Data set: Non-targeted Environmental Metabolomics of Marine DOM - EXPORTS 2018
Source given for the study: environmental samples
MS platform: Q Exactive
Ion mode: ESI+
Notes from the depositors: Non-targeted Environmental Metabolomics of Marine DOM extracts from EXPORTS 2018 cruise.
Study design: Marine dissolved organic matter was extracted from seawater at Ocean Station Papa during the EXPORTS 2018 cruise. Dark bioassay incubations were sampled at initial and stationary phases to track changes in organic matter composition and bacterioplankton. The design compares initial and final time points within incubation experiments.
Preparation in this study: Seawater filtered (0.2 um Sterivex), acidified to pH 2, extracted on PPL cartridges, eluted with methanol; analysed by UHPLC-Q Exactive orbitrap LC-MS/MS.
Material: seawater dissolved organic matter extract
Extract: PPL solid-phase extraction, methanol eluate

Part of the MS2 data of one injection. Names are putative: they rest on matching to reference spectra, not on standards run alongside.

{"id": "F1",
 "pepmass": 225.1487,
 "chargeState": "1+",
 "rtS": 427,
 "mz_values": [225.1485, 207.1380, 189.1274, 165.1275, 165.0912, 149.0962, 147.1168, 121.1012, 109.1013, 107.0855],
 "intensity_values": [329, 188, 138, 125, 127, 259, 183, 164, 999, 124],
 "assignment": ["precursor", "C13H19O2+ (loss of H2O)", "C13H17O+ (loss of 2 H2O)", "C11H17O+ (loss of C2H4O2)", "C10H13O2+ (loss of C3H8O)", "C10H13O+ (loss of C3H8O2)", "C11H15+ (loss of C2H6O3)", "C9H13+ (loss of C4H8O3)", "C8H13+ (loss of C5H8O3)", "C8H11+ (loss of C5H10O3)"]}
Call: Ion C13H21O3+, likely [M+H]+ of C13H20O3; structure open. Confidence 0.90.

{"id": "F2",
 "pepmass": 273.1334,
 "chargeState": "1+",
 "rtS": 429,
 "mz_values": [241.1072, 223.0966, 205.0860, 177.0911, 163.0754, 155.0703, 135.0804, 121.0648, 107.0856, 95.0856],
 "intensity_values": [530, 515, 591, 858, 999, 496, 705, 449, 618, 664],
 "assignment": ["C12H17O5+ (loss of CH4O)", "C12H15O4+ (loss of CH6O2)", "C12H13O3+ (loss of CH8O3)", "C11H13O2+ (loss of C2H8O4)", "C10H11O2+ (loss of C3H10O4)", "C8H11O3+ (loss of C5H10O3)", "C9H11O+ (loss of C4H10O5)", "C8H9O+ (loss of C5H12O5)", "C8H11+ (loss of C5H10O6)", "C7H11+ (loss of C6H10O6)"]}
Call: The ion is C13H21O6+. Confidence 1.00.

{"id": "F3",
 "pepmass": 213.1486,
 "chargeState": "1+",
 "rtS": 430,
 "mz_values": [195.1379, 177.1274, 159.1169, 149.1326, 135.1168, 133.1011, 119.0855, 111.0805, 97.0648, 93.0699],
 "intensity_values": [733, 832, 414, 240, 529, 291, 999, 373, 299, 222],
 "assignment": ["C12H19O2+ (loss of H2O)", "C12H17O+ (loss of 2 H2O)", "C12H15+ (loss of 3 H2O)", "C11H17+ (loss of CH2O2 + H2O)", "C10H15+ (loss of C2H6O3)", "C10H13+ (loss of C2H8O3)", "C9H11+ (loss of C3H10O3)", "C7H11O+ (loss of C5H10O2)", "C6H9O+ (loss of C6H12O2)", "C7H9+ (loss of C5H12O3)"]}
Call: Ion C12H21O3+, likely [M+H]+ of C12H20O3; structure open. Confidence 0.88.

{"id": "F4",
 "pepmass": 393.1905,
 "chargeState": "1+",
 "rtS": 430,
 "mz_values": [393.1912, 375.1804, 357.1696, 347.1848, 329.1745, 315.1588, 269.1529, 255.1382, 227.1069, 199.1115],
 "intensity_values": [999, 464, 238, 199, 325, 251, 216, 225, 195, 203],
 "assignment": ["precursor", "C21H27O6+ (loss of H2O)", "C21H25O5+ (loss of 2 H2O)", "C20H27O5+ (loss of CH2O2)", "C20H25O4+ (loss of CH2O2 + H2O)", "C19H23O4+ (loss of C2H6O3)", "C18H21O2+ (loss of C3H8O5)", "C17H19O2+ (loss of C4H10O5)", "C15H15O2+ (loss of C6H14O5)", "C14H15O+ (loss of C7H14O6)"]}
Call: Ion C21H29O7+, likely [M+H]+ of C21H28O7; structure open. Confidence 0.86.

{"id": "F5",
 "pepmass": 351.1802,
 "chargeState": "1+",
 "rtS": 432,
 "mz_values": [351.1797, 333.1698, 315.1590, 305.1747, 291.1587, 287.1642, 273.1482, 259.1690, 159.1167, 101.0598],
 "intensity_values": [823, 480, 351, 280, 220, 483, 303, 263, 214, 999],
 "assignment": ["precursor", "C19H25O5+ (loss of H2O)", "C19H23O4+ (loss of 2 H2O)", "C18H25O4+ (loss of CH2O2)", "C17H23O4+ (loss of C2H4O2)", "C18H23O3+ (loss of CH2O2 + H2O)", "C17H21O3+ (loss of C2H6O3)", "C17H23O2+ (loss of C2H4O4)", "C12H15+ (loss of C7H12O6)", "C5H9O2+"]}
Call: The ion is C19H27O6+. Confidence 1.00.

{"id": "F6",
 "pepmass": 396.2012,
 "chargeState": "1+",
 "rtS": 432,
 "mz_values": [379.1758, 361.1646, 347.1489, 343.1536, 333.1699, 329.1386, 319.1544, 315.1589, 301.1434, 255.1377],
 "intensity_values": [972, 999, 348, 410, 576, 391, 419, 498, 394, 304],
 "assignment": ["C20H27O7+ (loss of NH3)", "C20H25O6+ (loss of H2O + NH3)", "C19H23O6+ (loss of CH7NO)", "C20H23O5+ (loss of 2 H2O + NH3)", "C19H25O5+ (loss of CH5NO2)", "C19H21O5+ (loss of CH9NO2)", "C18H23O5+ (loss of C2H7NO2)", "C19H23O4+ (loss of CH7NO3)", "C18H21O4+ (loss of C2H9NO3)", "C17H19O2+ (loss of C3H11NO5)"]}
Call: Ion C20H30NO7+, likely [M+NH4]+ of C20H26O7; structure open. Confidence 0.96.

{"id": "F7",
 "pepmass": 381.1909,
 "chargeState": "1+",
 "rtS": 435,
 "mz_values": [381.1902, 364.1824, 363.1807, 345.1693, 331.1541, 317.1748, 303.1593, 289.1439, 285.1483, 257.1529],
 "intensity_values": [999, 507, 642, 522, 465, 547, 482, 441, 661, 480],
 "assignment": ["precursor", "", "C20H27O6+ (loss of H2O)", "C20H25O5+ (loss of 2 H2O)", "C19H23O5+ (loss of CH6O2)", "C19H25O4+ (loss of CH2O2 + H2O)", "C18H23O4+ (loss of C2H6O3)", "C17H21O4+ (loss of C3H8O3)", "C18H21O3+ (loss of C2H8O4)", "C17H21O2+ (loss of C3H8O5)"]}
Call: Best ion formula, uncertain: C20H29O7+. Confidence 0.78.

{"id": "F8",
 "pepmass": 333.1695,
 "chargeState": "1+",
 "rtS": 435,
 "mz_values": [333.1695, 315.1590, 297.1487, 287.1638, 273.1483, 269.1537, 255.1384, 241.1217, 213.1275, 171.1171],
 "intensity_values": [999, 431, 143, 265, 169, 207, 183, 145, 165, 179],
 "assignment": ["precursor", "C19H23O4+ (loss of H2O)", "C19H21O3+ (loss of 2 H2O)", "C18H23O3+ (loss of CH2O2)", "C17H21O3+ (loss of C2H4O2)", "C18H21O2+ (loss of CH2O2 + H2O)", "C17H19O2+ (loss of C2H6O3)", "C16H17O2+ (loss of C3H8O3)", "C15H17O+ (loss of C4H8O4)", "C13H15+ (loss of C6H10O5)"]}
Call: The ion is C19H25O5+. Confidence 1.00.

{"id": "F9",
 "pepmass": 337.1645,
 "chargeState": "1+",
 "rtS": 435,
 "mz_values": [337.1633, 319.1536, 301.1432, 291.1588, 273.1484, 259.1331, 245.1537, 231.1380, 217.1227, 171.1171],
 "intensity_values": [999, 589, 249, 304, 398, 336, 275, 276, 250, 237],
 "assignment": ["precursor", "C18H23O5+ (loss of H2O)", "C18H21O4+ (loss of 2 H2O)", "C17H23O4+ (loss of CH2O2)", "C17H21O3+ (loss of CH2O2 + H2O)", "C16H19O3+ (loss of C2H6O3)", "C16H21O2+ (loss of C2H4O4)", "C15H19O2+ (loss of C3H6O4)", "C14H17O2+ (loss of C4H8O4)", "C13H15+ (loss of C5H10O6)"]}
Call: The ion is C18H25O6+. Confidence 1.00.

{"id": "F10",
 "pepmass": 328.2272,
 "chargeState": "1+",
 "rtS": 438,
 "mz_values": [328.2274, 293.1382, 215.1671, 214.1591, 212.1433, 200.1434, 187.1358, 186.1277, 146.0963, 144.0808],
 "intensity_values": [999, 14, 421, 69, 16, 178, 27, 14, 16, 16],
 "assignment": ["precursor", "", "C15H21N+•", "C15H20N+ (loss of C6H10O2)", "", "C14H18N+ (loss of C7H12O2)", "", "", "", ""]}
Call: The ion is C21H30NO2+. Confidence 0.99.

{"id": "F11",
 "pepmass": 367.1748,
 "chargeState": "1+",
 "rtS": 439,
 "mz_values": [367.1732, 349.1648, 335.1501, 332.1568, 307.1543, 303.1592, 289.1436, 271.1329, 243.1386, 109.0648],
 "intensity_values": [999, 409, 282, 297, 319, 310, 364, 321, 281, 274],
 "assignment": ["precursor", "C19H25O6+ (loss of H2O)", "C18H23O6+ (loss of CH4O)", "", "C17H23O5+ (loss of C2H4O2)", "C18H23O4+ (loss of CH2O2 + H2O)", "C17H21O4+ (loss of C2H6O3)", "C17H19O3+ (loss of C2H8O4)", "C16H19O2+ (loss of C3H8O5)", "C7H9O+"]}
Call: Ion C19H27O7+, likely [M+H]+ of C19H26O7; structure open. Confidence 0.89.

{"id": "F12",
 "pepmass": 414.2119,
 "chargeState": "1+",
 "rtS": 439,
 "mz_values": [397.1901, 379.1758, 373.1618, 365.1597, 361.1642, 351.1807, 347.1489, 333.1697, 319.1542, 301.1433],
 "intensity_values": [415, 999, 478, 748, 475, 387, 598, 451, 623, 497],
 "assignment": ["", "C20H27O7+ (loss of H2O + NH3)", "", "C19H25O7+ (loss of CH7NO)", "C20H25O6+ (loss of 2 H2O + NH3)", "C19H27O6+ (loss of CH5NO2)", "C19H23O6+ (loss of CH9NO2)", "C19H25O5+ (loss of CH7NO3)", "C18H23O5+ (loss of C2H9NO3)", "C18H21O4+ (loss of C2H11NO4)"]}
Call: Ion C20H32NO8+, likely [M+NH4]+ of C20H28O8; structure open. Confidence 0.96.

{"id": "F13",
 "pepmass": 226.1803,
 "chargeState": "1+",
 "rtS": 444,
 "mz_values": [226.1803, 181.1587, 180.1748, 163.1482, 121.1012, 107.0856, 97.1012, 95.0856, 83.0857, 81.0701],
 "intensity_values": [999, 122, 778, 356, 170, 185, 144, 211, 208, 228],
 "assignment": ["precursor", "C12H21O+ (loss of CH3NO)", "C12H22N+ (loss of CH2O2)", "C12H19+ (loss of CH5NO2)", "C9H13+ (loss of C4H11NO2)", "C8H11+ (loss of C5H13NO2)", "C7H13+ (loss of C6H11NO2)", "C7H11+ (loss of C6H13NO2)", "C6H11+ (loss of C7H13NO2)", "C6H9+ (loss of C7H15NO2)"]}
Call: Level 3: related to the [M+H-H2O]+ ion of Brassylic acid, O=C(O)CCCCCCCCCCCC(=O)O, with +HN -O (-0.9840 Da). That gives C13H24NO2+. Suggests O replaced by NH (such as acid to amide). Treat the relationship as a lead only.

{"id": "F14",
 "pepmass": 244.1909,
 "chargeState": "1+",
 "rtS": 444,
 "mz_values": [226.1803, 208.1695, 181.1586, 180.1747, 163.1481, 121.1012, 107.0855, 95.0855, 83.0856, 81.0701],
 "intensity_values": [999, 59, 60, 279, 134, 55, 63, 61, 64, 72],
 "assignment": ["C13H24NO2+ (loss of H2O)", "C13H22NO+ (loss of 2 H2O)", "C12H21O+ (loss of CH5NO2)", "C12H22N+ (loss of CH2O2 + H2O)", "C12H19+ (loss of CH7NO3)", "C9H13+ (loss of C4H13NO3)", "C8H11+ (loss of C5H15NO3)", "C7H11+ (loss of C6H15NO3)", "C6H11+ (loss of C7H15NO3)", "C6H9+ (loss of C7H17NO3)"]}
Call: Ion C13H26NO3+, likely [M+H]+ of C13H25NO3; structure open. Class: Fatty Acyls. Confidence 0.99.
Structure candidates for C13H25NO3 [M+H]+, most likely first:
  13-amino-13-oxotridecanoic acid, NC(=O)CCCCCCCCCCCC(=O)O (in silico) (0.21)
  not listed (0.79)

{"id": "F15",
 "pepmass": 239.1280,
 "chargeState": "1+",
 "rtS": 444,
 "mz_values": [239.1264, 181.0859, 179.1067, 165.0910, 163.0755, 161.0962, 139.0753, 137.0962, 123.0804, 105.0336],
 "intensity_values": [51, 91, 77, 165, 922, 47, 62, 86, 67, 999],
 "assignment": ["precursor", "C10H13O3+ (loss of C3H6O)", "C11H15O2+ (loss of C2H4O2)", "C10H13O2+ (loss of C3H6O2)", "C10H11O2+ (loss of C3H8O2)", "C11H13O+ (loss of C2H6O3)", "C8H11O2+ (loss of C5H8O2)", "C9H13O+ (loss of C4H6O3)", "", "C7H5O+ (loss of C6H14O3)"]}
Call: Ion C13H19O4+, likely [M+H]+ of C13H18O4; structure open. Class: Benzene and substituted derivatives. Confidence 0.94.

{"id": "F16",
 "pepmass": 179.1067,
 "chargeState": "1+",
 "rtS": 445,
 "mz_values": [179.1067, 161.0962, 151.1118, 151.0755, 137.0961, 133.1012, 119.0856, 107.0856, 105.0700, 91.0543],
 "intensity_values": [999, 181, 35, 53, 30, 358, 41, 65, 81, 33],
 "assignment": ["precursor", "C11H13O+ (loss of H2O)", "C10H15O+ (loss of CO)", "C9H11O2+ (loss of C2H4)", "C9H13O+ (loss of C2H2O)", "C10H13+ (loss of CH2O2)", "C9H11+ (loss of C2H4O2)", "C8H11+ (loss of C3H4O2)", "C8H9+ (loss of C3H6O2)", "C7H7+ (loss of C4H8O2)"]}
Call: The ion is C11H15O2+. Confidence 1.00.

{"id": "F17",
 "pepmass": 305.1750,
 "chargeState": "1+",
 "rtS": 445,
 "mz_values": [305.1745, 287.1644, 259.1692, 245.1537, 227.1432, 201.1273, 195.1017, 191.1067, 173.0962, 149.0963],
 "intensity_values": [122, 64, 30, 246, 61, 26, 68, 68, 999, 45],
 "assignment": ["precursor", "C18H23O3+ (loss of H2O)", "", "C16H21O2+ (loss of C2H4O2)", "C16H19O+ (loss of C2H6O3)", "", "C11H15O3+ (loss of C7H10O)", "C12H15O2+ (loss of C6H10O2)", "C12H13O+ (loss of C6H12O3)", "C10H13O+ (loss of C8H12O3)"]}
Call: The ion is C18H25O4+. Confidence 1.00.

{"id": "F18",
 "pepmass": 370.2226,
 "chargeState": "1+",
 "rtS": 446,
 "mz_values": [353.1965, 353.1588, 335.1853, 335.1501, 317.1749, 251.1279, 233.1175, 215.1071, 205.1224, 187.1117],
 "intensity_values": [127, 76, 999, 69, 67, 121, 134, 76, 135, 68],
 "assignment": ["C19H29O6+ (loss of NH3)", "", "C19H27O5+ (loss of H2O + NH3)", "", "C19H25O4+ (loss of 2 H2O + NH3)", "C14H19O4+ (loss of C5H13NO2)", "", "", "C13H17O2+ (loss of C6H15NO4)", "C13H15O+ (loss of C6H17NO5)"]}
Call: Ion C19H32NO6+, likely [M+NH4]+ of C19H28O6; structure open. Confidence 0.98.

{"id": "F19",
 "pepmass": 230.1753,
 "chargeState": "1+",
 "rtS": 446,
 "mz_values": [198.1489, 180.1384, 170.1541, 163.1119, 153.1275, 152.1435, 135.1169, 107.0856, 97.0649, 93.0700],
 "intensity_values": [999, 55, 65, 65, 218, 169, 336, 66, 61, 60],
 "assignment": ["C11H20NO2+ (loss of CH4O)", "C11H18NO+ (loss of CH6O2)", "C10H20NO+ (loss of C2H4O2)", "C11H15O+ (loss of CH9NO2)", "C10H17O+ (loss of C2H7NO2)", "C10H18N+ (loss of C2H6O3)", "C10H15+ (loss of C2H9NO3)", "C8H11+ (loss of C4H13NO3)", "C6H9O+ (loss of C6H15NO2)", "C7H9+ (loss of C5H15NO3)"]}
Call: Ion C12H24NO3+, likely [M+H]+ of C12H23NO3; structure open. Class: Fatty Acyls. Confidence 1.00.

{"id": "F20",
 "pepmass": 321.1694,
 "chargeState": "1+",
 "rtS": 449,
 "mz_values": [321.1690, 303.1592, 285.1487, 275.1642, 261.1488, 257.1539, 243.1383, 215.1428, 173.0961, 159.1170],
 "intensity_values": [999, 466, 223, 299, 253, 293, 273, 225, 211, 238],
 "assignment": ["precursor", "C18H23O4+ (loss of H2O)", "C18H21O3+ (loss of 2 H2O)", "C17H23O3+ (loss of CH2O2)", "C16H21O3+ (loss of C2H4O2)", "C17H21O2+ (loss of CH2O2 + H2O)", "C16H19O2+ (loss of C2H6O3)", "C15H19O+ (loss of C3H6O4)", "C12H13O+ (loss of C6H12O4)", "C12H15+ (loss of C6H10O5)"]}
Call: The ion is C18H25O5+. Confidence 1.00.

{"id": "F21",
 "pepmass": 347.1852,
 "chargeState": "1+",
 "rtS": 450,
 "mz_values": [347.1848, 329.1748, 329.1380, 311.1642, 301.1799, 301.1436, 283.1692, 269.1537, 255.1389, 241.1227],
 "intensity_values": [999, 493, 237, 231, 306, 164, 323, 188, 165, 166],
 "assignment": ["precursor", "C20H25O4+ (loss of H2O)", "", "C20H23O3+ (loss of 2 H2O)", "C19H25O3+ (loss of CH2O2)", "C18H21O4+ (loss of C2H6O)", "C19H23O2+ (loss of CH2O2 + H2O)", "C18H21O2+ (loss of C2H6O3)", "C17H19O2+ (loss of C3H8O3)", "C16H17O2+ (loss of C4H10O3)"]}
Call: The ion is C20H27O5+. Confidence 1.00.

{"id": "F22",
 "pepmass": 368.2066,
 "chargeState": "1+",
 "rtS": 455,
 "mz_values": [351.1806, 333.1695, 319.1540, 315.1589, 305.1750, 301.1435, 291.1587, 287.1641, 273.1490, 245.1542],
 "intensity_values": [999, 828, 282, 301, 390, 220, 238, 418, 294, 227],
 "assignment": ["C19H27O6+ (loss of NH3)", "C19H25O5+ (loss of H2O + NH3)", "C18H23O5+ (loss of CH7NO)", "C19H23O4+ (loss of 2 H2O + NH3)", "C18H25O4+ (loss of CH5NO2)", "C18H21O4+ (loss of CH9NO2)", "C17H23O4+ (loss of C2H7NO2)", "C18H23O3+ (loss of CH7NO3)", "C17H21O3+ (loss of C2H9NO3)", "C16H21O2+ (loss of C3H9NO4)"]}
Call: Ion C19H30NO6+, likely [M+NH4]+ of C19H26O6; structure open. Confidence 0.96.

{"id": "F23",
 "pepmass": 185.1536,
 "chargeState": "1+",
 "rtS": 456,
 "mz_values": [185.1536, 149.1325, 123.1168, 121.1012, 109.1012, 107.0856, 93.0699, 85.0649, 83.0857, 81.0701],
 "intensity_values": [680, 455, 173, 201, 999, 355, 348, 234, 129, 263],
 "assignment": ["precursor", "C11H17+ (loss of 2 H2O)", "C9H15+ (loss of C2H6O2)", "C9H13+ (loss of C2H8O2)", "C8H13+ (loss of C3H8O2)", "C8H11+ (loss of C3H10O2)", "C7H9+ (loss of C4H12O2)", "C5H9O+ (loss of C6H12O)", "C6H11+ (loss of C5H10O2)", "C6H9+ (loss of C5H12O2)"]}
Call: Ion C11H21O2+, likely [M+H]+ of C11H20O2; structure open. Confidence 0.91.

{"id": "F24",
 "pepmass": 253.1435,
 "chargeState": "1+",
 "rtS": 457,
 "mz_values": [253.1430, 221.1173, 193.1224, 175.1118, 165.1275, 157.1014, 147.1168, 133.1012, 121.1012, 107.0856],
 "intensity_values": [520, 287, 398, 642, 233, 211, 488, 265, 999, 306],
 "assignment": ["precursor", "C13H17O3+ (loss of CH4O)", "C12H17O2+ (loss of C2H4O2)", "C12H15O+ (loss of C2H6O3)", "C11H17O+ (loss of C3H4O3)", "C12H13+ (loss of C2H8O4)", "C11H15+ (loss of C3H6O4)", "C10H13+ (loss of C4H8O4)", "C9H13+ (loss of C5H8O4)", "C8H11+ (loss of C6H10O4)"]}
Call: Ion C14H21O4+, likely [M+H]+ of C14H20O4; structure open. Confidence 0.86.

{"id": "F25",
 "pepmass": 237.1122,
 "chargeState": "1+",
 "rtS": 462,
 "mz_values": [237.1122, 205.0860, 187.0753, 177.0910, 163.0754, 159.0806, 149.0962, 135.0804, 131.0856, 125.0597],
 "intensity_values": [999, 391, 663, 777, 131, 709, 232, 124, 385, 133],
 "assignment": ["precursor", "C12H13O3+ (loss of CH4O)", "C12H11O2+ (loss of CH6O2)", "C11H13O2+ (loss of C2H4O2)", "C10H11O2+ (loss of C3H6O2)", "C11H11O+ (loss of C2H6O3)", "C10H13O+ (loss of C3H4O3)", "C9H11O+ (loss of C4H6O3)", "C10H11+ (loss of C3H6O4)", "C7H9O2+ (loss of C6H8O2)"]}
Call: The ion is C13H17O4+. Confidence 1.00.

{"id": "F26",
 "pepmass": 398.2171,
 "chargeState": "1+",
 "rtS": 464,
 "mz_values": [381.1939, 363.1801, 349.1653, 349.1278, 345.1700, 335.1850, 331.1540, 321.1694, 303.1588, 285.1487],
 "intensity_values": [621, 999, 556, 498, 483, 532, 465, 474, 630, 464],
 "assignment": ["", "C20H27O6+ (loss of H2O + NH3)", "C19H25O6+ (loss of CH7NO)", "", "C20H25O5+ (loss of 2 H2O + NH3)", "C19H27O5+ (loss of CH5NO2)", "C19H23O5+ (loss of CH9NO2)", "C18H25O5+ (loss of C2H7NO2)", "C18H23O4+ (loss of C2H9NO3)", "C18H21O3+ (loss of C2H11NO4)"]}
Call: Ion C20H32NO7+, likely [M+NH4]+ of C20H28O7; structure open. Confidence 0.97.

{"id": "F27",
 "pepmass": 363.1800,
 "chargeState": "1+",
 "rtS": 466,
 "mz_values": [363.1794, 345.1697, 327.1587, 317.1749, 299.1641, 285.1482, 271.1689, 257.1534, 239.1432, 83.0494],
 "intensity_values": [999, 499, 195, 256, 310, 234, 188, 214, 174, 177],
 "assignment": ["precursor", "C20H25O5+ (loss of H2O)", "C20H23O4+ (loss of 2 H2O)", "C19H25O4+ (loss of CH2O2)", "C19H23O3+ (loss of CH2O2 + H2O)", "C18H21O3+ (loss of C2H6O3)", "C18H23O2+ (loss of C2H4O4)", "C17H21O2+ (loss of C3H6O4)", "C17H19O+ (loss of C3H8O5)", "C5H7O+"]}
Call: The ion is C20H27O6+. Confidence 1.00.

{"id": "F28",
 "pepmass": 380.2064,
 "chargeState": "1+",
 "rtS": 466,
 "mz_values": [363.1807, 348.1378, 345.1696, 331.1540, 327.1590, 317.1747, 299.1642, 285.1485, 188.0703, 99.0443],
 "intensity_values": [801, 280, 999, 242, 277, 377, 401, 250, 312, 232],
 "assignment": ["C20H27O6+ (loss of NH3)", "", "C20H25O5+ (loss of H2O + NH3)", "C19H23O5+ (loss of CH7NO)", "C20H23O4+ (loss of 2 H2O + NH3)", "C19H25O4+ (loss of CH5NO2)", "C19H23O3+ (loss of CH7NO3)", "C18H21O3+ (loss of C2H9NO3)", "C11H10NO2+ (loss of C9H20O4)", "C5H7O2+"]}
Call: The ion is C20H30NO6+. Confidence 1.00.

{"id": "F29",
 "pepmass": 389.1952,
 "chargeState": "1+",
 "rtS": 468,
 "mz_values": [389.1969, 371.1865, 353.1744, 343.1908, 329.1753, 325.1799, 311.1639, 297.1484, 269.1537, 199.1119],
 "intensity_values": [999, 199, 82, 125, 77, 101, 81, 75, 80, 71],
 "assignment": ["precursor", "C22H27O5+ (loss of H2O)", "C22H25O4+ (loss of 2 H2O)", "C21H27O4+ (loss of CH2O2)", "C20H25O4+ (loss of C2H4O2)", "C21H25O3+ (loss of CH2O2 + H2O)", "C20H23O3+ (loss of C2H6O3)", "C19H21O3+ (loss of C3H8O3)", "C18H21O2+ (loss of C4H8O4)", "C14H15O+ (loss of C8H14O5)"]}
Call: Best ion formula, uncertain: C22H29O6+. Confidence 0.78.

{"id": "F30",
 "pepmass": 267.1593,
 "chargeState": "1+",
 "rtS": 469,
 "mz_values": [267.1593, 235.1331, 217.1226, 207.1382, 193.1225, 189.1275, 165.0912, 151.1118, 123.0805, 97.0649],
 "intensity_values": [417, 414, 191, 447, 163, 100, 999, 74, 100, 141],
 "assignment": ["precursor", "C14H19O3+ (loss of CH4O)", "C14H17O2+ (loss of CH6O2)", "C13H19O2+ (loss of C2H4O2)", "C12H17O2+ (loss of C3H6O2)", "C13H17O+ (loss of C2H6O3)", "C10H13O2+ (loss of C5H10O2)", "C10H15O+ (loss of C5H8O3)", "", "C6H9O+ (loss of C9H14O3)"]}
Call: The ion is C15H23O4+. Confidence 1.00.

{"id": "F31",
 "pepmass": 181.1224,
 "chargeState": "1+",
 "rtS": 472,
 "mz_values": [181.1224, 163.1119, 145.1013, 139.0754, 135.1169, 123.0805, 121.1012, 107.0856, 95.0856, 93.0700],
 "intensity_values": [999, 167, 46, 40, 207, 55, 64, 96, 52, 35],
 "assignment": ["precursor", "C11H15O+ (loss of H2O)", "C11H13+ (loss of 2 H2O)", "C8H11O2+ (loss of C3H6)", "C10H15+ (loss of CH2O2)", "", "C9H13+ (loss of C2H4O2)", "C8H11+ (loss of C3H6O2)", "C7H11+ (loss of C4H6O2)", "C7H9+ (loss of C4H8O2)"]}
Call: C11H16O2, seen as [M+H]+. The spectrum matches Dihydroactinidiolide, CC1(C)CCCC2(C)OC(=O)C=C12 (MSI level 2). Belongs to Organoheterocyclic compounds / Benzofurans.

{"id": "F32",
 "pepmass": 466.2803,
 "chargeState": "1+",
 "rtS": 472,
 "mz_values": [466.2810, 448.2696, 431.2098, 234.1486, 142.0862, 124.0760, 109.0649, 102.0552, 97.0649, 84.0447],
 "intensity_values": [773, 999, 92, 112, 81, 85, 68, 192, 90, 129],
 "assignment": ["precursor", "C25H38NO6+ (loss of H2O)", "", "C14H20NO2+", "C7H12NO2+", "C7H10NO+", "C7H9O+", "C4H8NO2+", "C6H9O+", "C4H6NO+"]}
Call: The ion is C25H40NO7+. Confidence 1.00.

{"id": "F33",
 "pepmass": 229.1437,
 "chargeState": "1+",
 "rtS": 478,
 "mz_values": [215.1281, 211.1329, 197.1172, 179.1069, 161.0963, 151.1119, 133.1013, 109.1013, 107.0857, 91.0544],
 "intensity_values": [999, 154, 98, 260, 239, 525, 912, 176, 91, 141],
 "assignment": ["C11H19O4+ (loss of CH2)", "C12H19O3+ (loss of H2O)", "C11H17O3+ (loss of CH4O)", "C11H15O2+ (loss of CH6O2)", "C11H13O+ (loss of CH8O3)", "C10H15O+ (loss of C2H6O3)", "C10H13+ (loss of C2H8O4)", "C8H13+ (loss of C4H8O4)", "C8H11+ (loss of C4H10O4)", "C7H7+ (loss of C5H14O4)"]}
Call: Ion C12H21O4+, likely [M+H]+ of C12H20O4; structure open. Confidence 0.99.

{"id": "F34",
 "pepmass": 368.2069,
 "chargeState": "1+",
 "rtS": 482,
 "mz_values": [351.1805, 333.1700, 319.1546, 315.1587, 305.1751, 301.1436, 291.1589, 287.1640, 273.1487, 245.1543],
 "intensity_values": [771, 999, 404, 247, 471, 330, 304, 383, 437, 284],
 "assignment": ["C19H27O6+ (loss of NH3)", "C19H25O5+ (loss of H2O + NH3)", "C18H23O5+ (loss of CH7NO)", "C19H23O4+ (loss of 2 H2O + NH3)", "C18H25O4+ (loss of CH5NO2)", "C18H21O4+ (loss of CH9NO2)", "C17H23O4+ (loss of C2H7NO2)", "C18H23O3+ (loss of CH7NO3)", "C17H21O3+ (loss of C2H9NO3)", "C16H21O2+ (loss of C3H9NO4)"]}
Call: Ion C19H30NO6+, likely [M+NH4]+ of C19H26O6; structure open. Confidence 0.98.

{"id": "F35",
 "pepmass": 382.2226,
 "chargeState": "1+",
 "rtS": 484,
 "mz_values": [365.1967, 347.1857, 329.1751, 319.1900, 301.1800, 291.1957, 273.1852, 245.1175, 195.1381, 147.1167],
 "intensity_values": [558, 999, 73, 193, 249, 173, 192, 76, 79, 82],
 "assignment": ["C20H29O6+ (loss of NH3)", "C20H27O5+ (loss of H2O + NH3)", "C20H25O4+ (loss of 2 H2O + NH3)", "C19H27O4+ (loss of CH5NO2)", "C19H25O3+ (loss of CH7NO3)", "C18H27O3+ (loss of C2H5NO3)", "C18H25O2+ (loss of C2H7NO4)", "", "C12H19O2+ (loss of C8H13NO4)", "C11H15+"]}
Call: Ion C20H32NO6+, likely [M+NH4]+ of C20H28O6; structure open. Confidence 1.00.

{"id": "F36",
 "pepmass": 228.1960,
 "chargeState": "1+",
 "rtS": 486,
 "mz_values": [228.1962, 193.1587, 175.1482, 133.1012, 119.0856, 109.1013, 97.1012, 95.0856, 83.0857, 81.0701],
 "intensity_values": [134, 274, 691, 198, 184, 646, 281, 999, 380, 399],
 "assignment": ["precursor", "C13H21O+ (loss of H2O + NH3)", "C13H19+ (loss of 2 H2O + NH3)", "C10H13+ (loss of C3H13NO2)", "C9H11+ (loss of C4H15NO2)", "C8H13+ (loss of C5H13NO2)", "C7H13+ (loss of C6H13NO2)", "C7H11+ (loss of C6H15NO2)", "C6H11+ (loss of C7H15NO2)", "C6H9+ (loss of C7H17NO2)"]}
Call: The ion is C13H26NO2+. Class: Fatty Acyls. Confidence 1.00.

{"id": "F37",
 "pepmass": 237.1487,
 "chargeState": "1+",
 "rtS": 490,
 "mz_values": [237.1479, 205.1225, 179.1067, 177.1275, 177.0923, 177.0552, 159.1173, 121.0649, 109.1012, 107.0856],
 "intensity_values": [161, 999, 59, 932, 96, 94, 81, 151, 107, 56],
 "assignment": ["precursor", "C13H17O2+ (loss of CH4O)", "C11H15O2+ (loss of C3H6O)", "C12H17O+ (loss of C2H4O2)", "", "", "C12H15+ (loss of C2H6O3)", "C8H9O+ (loss of C6H12O2)", "C8H13+ (loss of C6H8O3)", "C8H11+ (loss of C6H10O3)"]}
Call: Ion C14H21O3+, likely [M+H]+ of C14H20O3; structure open. Confidence 0.91.

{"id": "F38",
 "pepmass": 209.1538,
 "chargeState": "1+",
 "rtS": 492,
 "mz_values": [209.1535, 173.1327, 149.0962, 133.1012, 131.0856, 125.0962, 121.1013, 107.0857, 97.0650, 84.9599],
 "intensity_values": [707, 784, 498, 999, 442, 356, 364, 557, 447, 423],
 "assignment": ["precursor", "C13H17+ (loss of 2 H2O)", "C10H13O+ (loss of C3H8O)", "C10H13+ (loss of C3H8O2)", "C10H11+ (loss of C3H10O2)", "C8H13O+ (loss of C5H8O)", "C9H13+ (loss of C4H8O2)", "C8H11+ (loss of C5H10O2)", "C6H9O+ (loss of C7H12O)", ""]}
Call: The ion is C13H21O2+. Confidence 1.00.
